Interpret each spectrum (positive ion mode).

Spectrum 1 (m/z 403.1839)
96.0697 9
108.0462 9
109.0771 36 C6H9N2+
124.0881 12 C6H10N3+
126.1031 17 C6H12N3+
138.0557 20 C7H8NO2+
150.0560 13 C8H8NO2+
152.0821 11 C7H10N3O+
153.0677 25 C7H9N2O2+
162.0562 12 C9H8NO2+
168.1146 12 C8H14N3O+
170.0936 55 C7H12N3O2+
174.0775 10 C7H12NO4+
180.1139 11 C9H14N3O+
196.0730 90 C8H10N3O3+
212.1044 21 C9H14N3O3+
224.1046 25 C10H14N3O3+
241.1304 100 C10H17N4O3+
242.1332 13
283.1412 16
285.0939 12
307.1409 9
319.1414 86
320.1443 13
331.1418 60
349.1520 60 C16H21N4O5+ loss of 3 H2O
350.1554 9
367.1631 23 C16H23N4O6+ loss of 2 H2O
ID: C16H27N4O8+; most likely C16H26N4O8 as [M+H]+. No structure assigned. Estimated probability 0.98. Retention time: 14 s.
Candidates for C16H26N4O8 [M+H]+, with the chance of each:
- 23% Cn1cncc1CC(NC(=O)CCNCC(=O)C(O)C(O)C(O)CO)C(=O)O (in silico)
- 77% something else

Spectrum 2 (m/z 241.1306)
95.0623 15
96.0700 36
97.0779 12
109.0773 100 C6H9N2+
110.0797 5
112.0514 4
124.0889 8
125.0729 4
126.1033 45 C6H12N3+
135.0560 10 C7H7N2O+
150.1041 7 C8H12N3+ loss of C2H5NO3
153.0668 50 C7H9N2O2+ (*C(Cc1cncn1C)C(=O)O)
168.1142 8 C8H14N3O+ loss of C2H3NO2
170.0934 55 C7H12N3O2+ (*NC(Cc1cncn1C)C(=O)O)
180.1149 6 C9H14N3O+ loss of CH3NO2
197.1407 5 C9H17N4O+ loss of CO2
224.1042 6 C10H14N3O3+ loss of NH3
241.1305 15 C10H17N4O3+ precursor
ID: Level 2: Anserine | C10H16N4O3 | [M+H]+ | Cn1cncc1CC(NC(=O)CCN)C(=O)O Stereochemistry is not determined. Possibly an in-source product of scan 1. Retention time: 16 s.

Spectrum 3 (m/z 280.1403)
84.0829 8
102.0932 5
112.0407 5
114.0929 8 C6H12NO+
127.0406 5
130.0882 9
143.0584 7
150.0921 10 C9H12NO+
154.0874 7 C8H12NO2+
156.1024 6 C8H14NO2+
161.0692 16
180.1036 5
196.0984 6 C10H14NO3+ loss of CH8O4
198.1134 33 C10H16NO3+ loss of CH6O4
216.1241 100 C10H18NO4+ loss of CH2O2 + H2O
217.1274 8
234.1332 5
244.1192 33 C11H18NO5+ loss of 2 H2O
262.1299 23 C11H20NO6+ loss of H2O
ID: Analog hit: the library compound | CC(C)(C)C(N)C(=O)OCC(=O)C(O)C(O)C(O)CO | [M+H]+ | delta -14.0157 | -CH2. Likely C11H21NO7, observed as [M+H]+. The link is tentative. Retention time: 18 s.

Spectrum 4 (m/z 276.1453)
86.0979 10 C5H12N+
87.0338 16
88.0420 9
97.0306 5
98.0991 8
112.0402 12 C5H6NO2+
114.0562 4 C5H8NO2+
127.0398 5 C6H7O3+
128.1082 16 C7H14NO+
132.1031 5 C6H14NO2+
138.0552 5 C7H8NO2+
140.1091 7
143.0585 9
156.0667 5 C7H10NO3+
161.0684 26
164.1072 4 C10H14NO+
168.1026 6 C9H14NO2+
170.1199 9
194.1162 5
210.1148 6 C11H16NO3+ loss of CH6O3
212.1297 37 C11H18NO3+ loss of CH2O2 + H2O
230.1398 100 C11H20NO4+ loss of CH2O2
231.1427 10
258.1353 25 C12H20NO5+ loss of H2O
276.1462 10 C12H22NO6+ precursor
ID: Ion formula C12H22NO6+; adduct and structure open. Estimated probability 1.00. Retention time: 22 s.

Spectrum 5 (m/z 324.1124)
73.0127 17
144.0658 5 C6H10NO3+
145.0331 100 C6H9O2S+
146.0356 9
147.0286 5
161.0709 6
218.0489 6 C8H12NO4S+
288.0912 13 C12H18NO5S+ loss of 2 H2O
306.1024 8 C12H20NO6S+ loss of H2O
ID: C12H22NO7S+; most likely C12H21NO7S as [M+H]+. No structure assigned. Class: Carboxylic acids and derivatives. Estimated probability 0.99. Retention time: 24 s.
Candidates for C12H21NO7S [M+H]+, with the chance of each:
- 30% C=CCSCC(NCC(=O)C(O)C(O)C(O)CO)C(=O)O
- 8% C=CCSCC(NCC1(O)OCC(O)C(O)C1O)C(=O)O
- 3% C=CCSCC(NC1(CO)OC(CO)C(O)C1O)C(=O)O
- 3% C=CCSCC(NCC1(O)OC(CO)C(O)C1O)C(=O)O (in silico)
- 56% something else

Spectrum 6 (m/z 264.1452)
85.0310 9
86.0969 5 C5H12N+
87.0335 9
98.0981 5
126.0551 10 C6H8NO2+
128.1079 14 C7H14NO+
131.0585 22
144.0657 5
182.1192 30 C10H16NO2+ loss of CH6O4
190.0723 6
200.1287 100 C10H18NO3+ loss of CH2O2 + H2O
201.1314 8
228.1251 21 C11H18NO4+ loss of 2 H2O
246.1351 15 C11H20NO5+ loss of H2O
ID: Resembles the [M+H]+ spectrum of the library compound (CC(C)(C)C(N)C(=O)OCC(=O)C(O)C(O)C(O)CO, m/z 294.1547); the precursor differs by -CH2O. So [M+H]+ of C11H21NO6. The formula is firmer than the structure. Retention time: 25 s.

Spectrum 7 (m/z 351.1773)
86.0985 18
112.0403 6 C5H6NO2+
127.0396 11 C6H7O3+
128.1089 8
138.0509 6
140.1086 7 C8H14NO+
154.0526 17 C10H6N2+•
161.0690 6
164.1084 44 C10H14NO+
165.1116 7
168.1017 17
170.1199 6
189.1246 13 C8H17N2O3+
194.1185 11 C11H16NO2+
196.1328 7
202.0699 18
212.1302 47 C11H18NO3+
213.1322 5
220.0826 7 C8H14NO6+
230.1400 100 C11H20NO4+
231.1416 9
267.1347 93 C13H19N2O4+ loss of CH8O4
268.1355 15
269.1528 6 C13H21N2O4+ loss of CH6O4
297.1465 20 C14H21N2O5+ loss of 3 H2O
315.1551 34 C14H23N2O6+ loss of 2 H2O
333.1676 12 C14H25N2O7+ loss of H2O
349.1754 5
ID: C14H27N2O8+; most likely C14H26N2O8 as [M+H]+. No structure assigned. Class: Carboxylic acids and derivatives. Estimated probability 0.99. Retention time: 26 s.
Candidates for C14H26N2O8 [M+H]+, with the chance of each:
- 10% CC(C)CC(NCC(=O)C(O)C(O)C(O)CO)C(=O)NCC(=O)O (in silico)
- 4% CCC(C)C(NCC(=O)C(O)C(O)C(O)CO)C(=O)NCC(=O)O (in silico)
- 86% something else

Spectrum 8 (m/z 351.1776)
86.0986 17
96.0462 6
97.0306 6
128.1076 10 C7H14NO+
130.0538 5
138.0556 8 C7H8NO2+
143.0586 5
144.0672 5 C6H10NO3+
154.0500 13 C7H8NO3+
156.0668 5 C7H10NO3+
161.0700 5
164.1081 53 C10H14NO+
168.1033 13 C9H14NO2+
170.1191 9 C9H16NO2+
189.1266 13
194.1168 12
196.1334 11 C11H18NO2+
202.0718 16 C8H12NO5+
212.1289 48 C11H18NO3+
220.0814 5
230.1388 97 C11H20NO4+
231.1416 12
267.1350 100 C13H19N2O4+ loss of CH8O4
268.1392 9
297.1443 23
315.1547 24
316.1591 7
333.1676 10 C14H25N2O7+ loss of H2O
ID: C14H27N2O8+; most likely C14H26N2O8 as [M+H]+. No structure assigned. Class: Carboxylic acids and derivatives. Estimated probability 0.99. Retention time: 28 s.
Candidates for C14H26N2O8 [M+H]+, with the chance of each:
- 10% CC(C)CC(NCC(=O)C(O)C(O)C(O)CO)C(=O)NCC(=O)O (in silico)
- 4% CCC(C)C(NCC(=O)C(O)C(O)C(O)CO)C(=O)NCC(=O)O (in silico)
- 86% something else

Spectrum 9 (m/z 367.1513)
118.0655 11 C8H8N+
130.0668 23 C9H8N+
131.0702 7
132.0826 17
144.0815 39 C10H10N+
145.0830 5
146.0608 79 C9H8NO+
147.0632 8
154.0510 6 C7H8NO3+
156.0817 26 C11H10N+
168.0827 15 C12H10N+
170.0606 11 C11H8NO+
172.0630 9
183.0929 11 C12H11N2+
184.0755 5
186.0915 5 C12H12NO+
188.0717 100 C11H10NO2+
189.0756 18
202.0863 7 C12H12NO2+
218.0664 13 C8H12NO6+
229.0978 29 C13H13N2O2+
230.0862 7
258.1141 15 C15H16NO3+
276.1252 11 C15H18NO4+ loss of C2H5NO3
296.0919 6
303.1353 13 C16H19N2O4+ loss of CH2O2 + H2O
332.1150 24 C17H18NO6+ loss of H2O + NH3
349.1403 6
ID: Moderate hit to 1-beta-D-Glucopyranosyl-L-tryptophan, NC(Cc1cn(C2OC(CO)C(O)C(O)C2O)c2ccccc12)C(=O)O; C17H22N2O7 as [M+H]+. The formula is firmer than the structure. Class: Nucleosides, nucleotides, and analogues / Nucleoside and nucleotide analogues. Retention time: 49 s.

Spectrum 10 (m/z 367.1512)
118.0665 9 C8H8N+
130.0666 29 C9H8N+ indolylmethyl (quinolinium)
132.0814 17 C9H10N+
144.0816 41 C10H10N+
145.0817 5
146.0608 82 C9H8NO+
147.0644 6
154.0504 6 C7H8NO3+
156.0815 26 C11H10N+
168.0825 12 C12H10N+
170.0611 14 C11H8NO+
172.0624 7 C7H10NO4+
183.0921 12 C12H11N2+
184.0775 5 C12H10NO+
188.0715 100 C11H10NO2+
189.0757 12
202.0837 6
218.0669 10 C8H12NO6+
229.0981 28 C13H13N2O2+
230.0827 7 C13H12NO3+
258.1128 15 C15H16NO3+
276.1235 11 C15H18NO4+ loss of C2H5NO3
303.1365 10 C16H19N2O4+ loss of CH2O2 + H2O
331.1314 4
332.1146 22 C17H18NO6+ loss of H2O + NH3
349.1445 5
ID: Level 2: 1-beta-D-Glucopyranosyl-L-tryptophan | C17H22N2O7 | [M+H]+ | NC(Cc1cn(C2OC(CO)C(O)C(O)C2O)c2ccccc12)C(=O)O A positional isomer or stereoisomer could give the same spectrum. Retention time: 50 s.

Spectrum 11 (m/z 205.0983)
91.0554 7 C7H7+
115.0555 20 C9H7+ loss of C2H6N2O2
117.0608 14
118.0664 100 C8H8N+ (*c1c[nH]c2ccccc12)
119.0696 8
130.0660 18 C9H8N+ indolylmethyl (quinolinium)
132.0819 31 C9H10N+ (*Cc1c[nH]c2ccccc12)
142.0658 27 C10H8N+ loss of CH5NO2
143.0740 52 C10H9N+•
144.0813 52 C10H10N+ loss of CH3NO2
145.0853 5
146.0609 97 C9H8NO+ loss of C2H5NO
147.0647 9
159.0927 18 C10H11N2+ tryptophan immonium
170.0612 17 C11H8NO+ loss of H2O + NH3
188.0718 13 C11H10NO2+ loss of NH3
ID: Tryptophan, C11H12N2O2, [M+H]+, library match (level 2). SMILES NC(Cc1c[nH]c2ccccc12)C(=O)O Stereochemistry is not determined. Retention time: 54 s.

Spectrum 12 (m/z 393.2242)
114.0928 11 C6H12NO+
126.0569 6
150.0931 58 C9H12NO+
151.0951 9
154.0874 14 C8H12NO2+
164.1070 8 C10H14NO+
180.1038 21 C10H14NO2+
182.1180 12 C10H16NO2+
198.1138 45 C10H16NO3+
199.1151 6
210.1137 23 C11H16NO3+
212.1271 21
216.1237 100 C10H18NO4+
217.1191 6 C9H17N2O4+
230.1408 55 C11H20NO4+
231.1443 8
231.1667 12
234.1338 7 C10H20NO5+
263.1732 6
307.1674 15 C16H23N2O4+ loss of CH10O4
309.1827 78 C16H25N2O4+ loss of CH8O4
310.1869 17
311.1992 7 C16H27N2O4+ loss of CH6O4
339.1944 17 C17H27N2O5+ loss of 3 H2O
356.1938 6
357.2036 26 C17H29N2O6+ loss of 2 H2O
358.2078 7
375.2111 10
ID: C17H33N2O8+; most likely C17H32N2O8 as [M+H]+. No structure assigned. Class: Carboxylic acids and derivatives. Estimated probability 0.97. Retention time: 78 s.

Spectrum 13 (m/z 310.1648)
119.0492 4 C8H7O+
147.0439 17 C9H7O2+ coumaroyl acylium
175.0397 28
207.0663 24 C11H11O4+ (*C(=O)C=Cc1cc(OC)c(O)c(OC)c1)
251.0922 100 C13H15O5+ (*CCOC(=O)C=Cc1cc(OC)c(O)c(OC)c1)
252.0961 14
ID: Putatively Sinapine (C16H24NO5, [M]+): COc1cc(C=CC(=O)OCC[N+](C)(C)C)cc(OC)c1O No standard was run, so an isomer is possible. (Cinnamic acids and derivatives). Retention time: 186 s.

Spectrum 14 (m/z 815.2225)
109.0290 4 C6H5O2+
127.0401 19 C6H7O3+
145.0519 8
187.0598 5
271.0814 7 C12H15O7+
347.0773 100 C17H15O8+
348.0820 18
ID: Ion formula C35H43O22+; adduct and structure open. Estimated probability 0.97. Retention time: 240 s.

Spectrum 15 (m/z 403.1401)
105.0738 8
107.0875 7
112.9922 8
119.0879 7
131.0026 12
133.1016 8 C10H13+
143.0033 10
147.1190 7
149.0149 6
185.0141 24
189.0065 7
203.0226 32
227.0212 7 C9H7O7+
241.0731 8 C11H13O6+
245.0338 7
327.0846 14
339.0893 8 C19H15O6+ loss of C2H8O2
341.1038 12 C19H17O6+ loss of C2H6O2
345.0955 10
355.0802 13
357.0953 9
369.0991 18 C20H17O7+ loss of CH6O
370.1009 22
373.0939 100 C19H17O8+ loss of C2H6
374.0962 27
387.1101 33 C20H19O8+ loss of CH4
388.1169 12 C20H20O8+•
403.1404 74 C21H23O8+ precursor
ID: C21H23O8+; most likely C21H22O8 as [M+H]+. No structure assigned. Estimated probability 0.94. Retention time: 340 s.
Candidates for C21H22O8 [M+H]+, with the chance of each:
- 11% Hexamethylquercetagetin, COc1ccc(-c2oc3cc(OC)c(OC)c(OC)c3c(=O)c2OC)cc1OC
- 7% Nobiletin, COc1ccc(-c2cc(=O)c3c(OC)c(OC)c(OC)c(OC)c3o2)cc1OC
- 82% something else

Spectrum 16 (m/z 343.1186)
253.0834 7
254.0951 5
281.0791 9
282.0895 29 C17H14O4+•
283.0941 5
285.0781 18 C16H13O5+ loss of C3H6O
297.0730 14
298.0817 10
299.0916 32 C17H15O5+ loss of C2H4O
300.0938 4
309.0777 12 C18H13O5+ loss of CH6O
310.0864 13 C18H14O5+•
311.0934 7 C18H15O5+ loss of CH4O
313.0704 100
314.0758 19
327.0888 39 C18H15O6+ loss of CH4
328.0979 14 C18H16O6+•
343.1178 69 C19H19O6+ precursor
ID: [M+H]+, C19H18O6, COc1c(OC)cc2oc(-c3ccc(OC)cc3)cc(=O)c2c1OC, Scutellarein tetramethyl ether [level 2] The isomer 7,3',4',5'-tetramethoxyflavone (COc1ccc2c(=O)cc(-c3cc(OC)c(OC)c(OC)c3)oc2c1) fits about as well. (Phenylpropanoids and polyketides > Flavonoids). Retention time: 348 s.

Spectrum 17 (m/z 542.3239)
104.1085 18 C5H14NO+
125.0008 5 C2H6O4P+
184.0744 100 C5H15NO4P+
185.0781 6
481.2322 5
524.3148 5 C28H47NO6P+ loss of H2O
542.3247 25 C28H49NO7P+ precursor
ID: lysophosphatidylcholine; LPC 20:5; C28H48NO7P; [M+H]+. Double-bond position and branching are not determined. Retention time: 391 s.

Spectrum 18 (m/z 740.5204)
147.1175 4 C11H15+
263.2395 6 C18H31O+
306.2844 5
337.2751 11 C21H37O3+
599.5049 100 C39H67O4+
600.5083 33
601.5101 12
ID: PE 36:4, C41H74NO8P, [M+H]+; phosphatidylethanolamine by its class-specific fragments. Sum composition; the individual chains are not resolved. Retention time: 417 s.

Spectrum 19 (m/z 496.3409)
86.0985 5
104.1086 24 C5H14NO+
125.0008 10 C2H6O4P+
184.0744 100 C5H15NO4P+
185.0778 8
313.2728 5
478.3299 4 C24H49NO6P+ loss of H2O
496.3403 15 C24H51NO7P+ precursor
ID: [M+H]+ of LPC 16:0, C24H50NO7P (rule-based lipid annotation). The spectrum gives chain length, not branching or attachment site. Retention time: 423 s.

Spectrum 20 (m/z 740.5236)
123.1173 5 C9H15+
147.1179 5 C11H15+
245.2295 4
263.2370 11 C18H31O+
306.2811 7 C20H36NO+
337.2736 6
599.5045 100 C39H67O4+
600.5070 35
601.5083 5
ID: PE 36:4, C41H74NO8P, [M+H]+; phosphatidylethanolamine by its class-specific fragments. Retention time: 434 s.

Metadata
Source given for the study: food metagenome
Mass spectrometer: maXis
Preparation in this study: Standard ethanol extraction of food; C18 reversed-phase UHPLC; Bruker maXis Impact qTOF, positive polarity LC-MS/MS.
Study design: Untargeted LC-MS/MS metabolomics of a plate of diverse food items from the Global FoodOmics project. Samples are different foods extracted with ethanol, with solvent blanks and standard mixes run between them.
Extract: ethanol
Method: C18 UHPLC, positive mode, maXis Impact
Material: spicy raw tuna with sesame oil
Project: GFOP - Food - plate25 complex mixed
